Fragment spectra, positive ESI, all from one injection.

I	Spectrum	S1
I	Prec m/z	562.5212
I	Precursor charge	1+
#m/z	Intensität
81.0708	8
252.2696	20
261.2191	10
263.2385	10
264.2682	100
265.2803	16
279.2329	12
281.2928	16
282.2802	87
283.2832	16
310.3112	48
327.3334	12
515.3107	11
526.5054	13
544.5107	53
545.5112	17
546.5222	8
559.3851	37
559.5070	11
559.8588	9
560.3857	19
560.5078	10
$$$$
Lipid: Cer 18:1;O2/18:2 (C36H67NO3, [M+H]+). Elutes at 9.5 min.
Annotated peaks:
m/z 544.5107 C36H66NO2+ loss of H2O
m/z 310.3112 C20H40NO+
m/z 282.2802 C18H36NO+
m/z 279.2329 C18H31O2+
m/z 263.2385 C18H31O+
m/z 252.2696 C17H34N+
m/z 81.0708 C6H9+

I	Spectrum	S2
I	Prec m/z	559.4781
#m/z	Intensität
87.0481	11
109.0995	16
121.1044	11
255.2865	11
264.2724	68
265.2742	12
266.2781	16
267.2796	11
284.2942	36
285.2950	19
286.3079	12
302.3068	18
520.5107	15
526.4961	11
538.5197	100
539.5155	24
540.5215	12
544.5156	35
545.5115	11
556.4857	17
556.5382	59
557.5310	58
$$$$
No annotation. Elutes at 9.5 min.

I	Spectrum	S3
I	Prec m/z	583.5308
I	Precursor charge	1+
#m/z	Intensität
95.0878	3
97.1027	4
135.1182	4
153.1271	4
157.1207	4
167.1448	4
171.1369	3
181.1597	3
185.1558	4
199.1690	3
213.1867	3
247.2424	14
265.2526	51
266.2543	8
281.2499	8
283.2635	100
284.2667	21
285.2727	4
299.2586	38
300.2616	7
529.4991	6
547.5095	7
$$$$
Ion formula C36H71O5+; adduct and structure open. Likely class: Fatty Acyls. Elutes at 9.6 min.
Annotated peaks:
m/z 547.5095 C36H67O3+ loss of 2 H2O
m/z 529.4991 C36H65O2+ loss of 3 H2O
m/z 299.2586 C18H35O3+
m/z 283.2635 C18H35O2+
m/z 281.2499 C18H33O2+
m/z 265.2526 C18H33O+
m/z 247.2424 C18H31+

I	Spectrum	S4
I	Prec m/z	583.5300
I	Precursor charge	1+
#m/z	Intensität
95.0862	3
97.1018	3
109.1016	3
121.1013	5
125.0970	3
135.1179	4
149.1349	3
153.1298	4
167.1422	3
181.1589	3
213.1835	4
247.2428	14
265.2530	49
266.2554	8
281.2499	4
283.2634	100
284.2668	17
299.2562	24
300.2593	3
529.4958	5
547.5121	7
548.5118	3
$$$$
Ion C36H71O5+, likely [M+H]+ of C36H70O5; structure open. Likely class: Fatty Acyls. Elutes at 9.6 min.
Annotated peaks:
m/z 547.5121 C36H67O3+ loss of 2 H2O
m/z 283.2634 C18H35O2+
m/z 265.2530 C18H33O+
m/z 247.2428 C18H31+
m/z 121.1013 C9H13+
Candidates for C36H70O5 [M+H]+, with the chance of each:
12-(12-hydroxyoctadecanoyloxy)octadecanoic acid, CCCCCCC(O)CCCCCCCCCCC(=O)OC(CCCCCC)CCCCCCCCCCC(=O)O 0.13
12-(7-hydroxyoctadecanoyloxy)octadecanoic acid, CCCCCCCCCCCC(O)CCCCCC(=O)OC(CCCCCC)CCCCCCCCCCC(=O)O 0.06
something else 0.81

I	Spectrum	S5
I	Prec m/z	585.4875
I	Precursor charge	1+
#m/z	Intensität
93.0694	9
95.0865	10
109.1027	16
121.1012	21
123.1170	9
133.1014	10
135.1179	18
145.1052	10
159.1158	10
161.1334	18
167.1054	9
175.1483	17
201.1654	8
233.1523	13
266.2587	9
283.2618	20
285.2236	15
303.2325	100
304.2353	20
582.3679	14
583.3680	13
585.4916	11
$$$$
Ion formula C38H65O4+; adduct and structure open. Elutes at 9.6 min.
Annotated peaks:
m/z 585.4916 C38H65O4+ (precursor)
m/z 303.2325 C20H31O2+
m/z 285.2236 C20H29O+
m/z 201.1654 C15H21+
m/z 175.1483 C13H19+
m/z 161.1334 C12H17+
m/z 135.1179 C10H15+
m/z 133.1014 C10H13+
m/z 123.1170 C9H15+
m/z 121.1012 C9H13+
m/z 95.0865 C7H11+
m/z 93.0694 C7H9+

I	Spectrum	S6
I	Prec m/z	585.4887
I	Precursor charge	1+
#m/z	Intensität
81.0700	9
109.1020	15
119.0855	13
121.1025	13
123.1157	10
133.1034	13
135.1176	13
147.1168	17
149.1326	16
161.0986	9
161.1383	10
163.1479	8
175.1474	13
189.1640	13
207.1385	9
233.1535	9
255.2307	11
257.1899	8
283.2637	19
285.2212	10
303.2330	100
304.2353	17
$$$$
Ion formula C38H65O4+; adduct and structure open. Elutes at 9.6 min.
Annotated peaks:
m/z 303.2330 C20H31O2+
m/z 285.2212 C20H29O+
m/z 283.2637 C18H35O2+
m/z 257.1899 C18H25O+
m/z 233.1535 C15H21O2+
m/z 207.1385 C13H19O2+
m/z 189.1640 C14H21+
m/z 163.1479 C12H19+
m/z 149.1326 C11H17+
m/z 147.1168 C11H15+
m/z 135.1176 C10H15+
m/z 121.1025 C9H13+
m/z 119.0855 C9H11+
m/z 109.1020 C8H13+
m/z 81.0700 C6H9+

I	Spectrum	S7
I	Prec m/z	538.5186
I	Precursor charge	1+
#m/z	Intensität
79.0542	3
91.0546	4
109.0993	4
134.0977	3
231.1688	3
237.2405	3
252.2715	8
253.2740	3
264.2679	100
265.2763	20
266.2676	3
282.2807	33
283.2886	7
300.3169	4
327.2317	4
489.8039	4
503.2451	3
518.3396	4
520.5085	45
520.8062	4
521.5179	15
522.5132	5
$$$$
ceramide; Cer 18:1;O2/16:0; C34H67NO3; [M+H]+. Elutes at 9.9 min.
Annotated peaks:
m/z 520.5085 C34H66NO2+ loss of H2O
m/z 282.2807 C18H36NO+
m/z 91.0546 C7H7+

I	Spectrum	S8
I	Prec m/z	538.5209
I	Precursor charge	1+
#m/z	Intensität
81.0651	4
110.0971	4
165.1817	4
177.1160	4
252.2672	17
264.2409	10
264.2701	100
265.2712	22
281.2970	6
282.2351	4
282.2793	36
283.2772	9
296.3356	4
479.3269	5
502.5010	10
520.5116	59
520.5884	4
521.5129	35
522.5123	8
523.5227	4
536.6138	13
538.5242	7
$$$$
Lipid: Cer 18:1;O2/16:0 (C34H67NO3, [M+H]+). Elutes at 9.9 min.
Annotated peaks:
m/z 538.5242 C34H68NO3+ (precursor)
m/z 520.5116 C34H66NO2+ loss of H2O
m/z 502.5010 C34H64NO+ loss of 2 H2O
m/z 282.2793 C18H36NO+
m/z 264.2701 C18H34N+

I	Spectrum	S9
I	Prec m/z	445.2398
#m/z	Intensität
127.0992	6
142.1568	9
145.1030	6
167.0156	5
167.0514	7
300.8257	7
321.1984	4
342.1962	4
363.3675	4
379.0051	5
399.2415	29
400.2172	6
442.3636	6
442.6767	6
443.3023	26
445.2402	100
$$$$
Not annotated. Elutes at 10.1 min.

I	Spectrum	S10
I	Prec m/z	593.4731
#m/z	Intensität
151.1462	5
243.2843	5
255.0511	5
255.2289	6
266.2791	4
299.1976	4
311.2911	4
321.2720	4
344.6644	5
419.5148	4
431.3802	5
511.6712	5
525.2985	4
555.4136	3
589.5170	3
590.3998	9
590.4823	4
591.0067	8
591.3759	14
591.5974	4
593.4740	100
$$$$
Unassigned. Elutes at 10.2 min.

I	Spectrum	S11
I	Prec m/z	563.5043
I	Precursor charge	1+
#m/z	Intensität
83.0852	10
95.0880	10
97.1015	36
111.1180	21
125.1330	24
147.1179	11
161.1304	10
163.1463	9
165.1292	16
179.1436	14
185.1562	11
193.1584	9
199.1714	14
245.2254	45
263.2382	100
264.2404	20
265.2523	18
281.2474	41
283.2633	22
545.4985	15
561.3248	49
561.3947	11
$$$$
Ion formula C36H67O4+; adduct and structure open. Elutes at 10.3 min.
Annotated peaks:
m/z 283.2633 C18H35O2+
m/z 281.2474 C18H33O2+
m/z 263.2382 C18H31O+
m/z 179.1436 C12H19O+
m/z 165.1292 C11H17O+
m/z 147.1179 C11H15+
m/z 125.1330 C9H17+
m/z 111.1180 C8H15+
m/z 97.1015 C7H13+
m/z 83.0852 C6H11+

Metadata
Sample origin: Homo sapiens
Acquired on: maXis
Study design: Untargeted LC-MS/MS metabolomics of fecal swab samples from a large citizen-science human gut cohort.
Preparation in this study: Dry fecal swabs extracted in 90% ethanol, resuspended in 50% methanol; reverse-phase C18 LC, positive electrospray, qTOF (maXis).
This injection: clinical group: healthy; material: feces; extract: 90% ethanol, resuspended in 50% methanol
Data set: AmericanGut3K dataset
Tags: Fecal
